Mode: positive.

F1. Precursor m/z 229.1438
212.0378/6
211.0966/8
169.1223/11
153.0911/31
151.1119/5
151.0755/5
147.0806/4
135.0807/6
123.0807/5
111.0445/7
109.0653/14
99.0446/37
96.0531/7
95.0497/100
Ion C12H21O4+, likely [M+H]+ of C12H20O4; structure open. (p = 0.93). RT = 2.1 min

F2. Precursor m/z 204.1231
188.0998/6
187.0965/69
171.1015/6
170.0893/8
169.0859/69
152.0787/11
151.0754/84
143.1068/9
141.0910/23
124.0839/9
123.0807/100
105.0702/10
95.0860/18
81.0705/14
The ion is C9H18NO4+. (p = 1.00). RT = 2.2 min

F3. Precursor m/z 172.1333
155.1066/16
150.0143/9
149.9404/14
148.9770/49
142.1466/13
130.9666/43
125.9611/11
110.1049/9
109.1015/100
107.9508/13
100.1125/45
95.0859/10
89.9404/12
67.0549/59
Fragment formulas: 155.1066 C9H15O2+, 109.1015 C8H13+, 67.0549 C5H7+. The ion is C9H18NO2+. (p = 0.99). RT = 2.1 min

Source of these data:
Source: Homo sapiens
Instrument: Q Exactive
Study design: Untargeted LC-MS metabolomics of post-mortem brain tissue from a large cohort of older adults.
Material: brain tissue
Title: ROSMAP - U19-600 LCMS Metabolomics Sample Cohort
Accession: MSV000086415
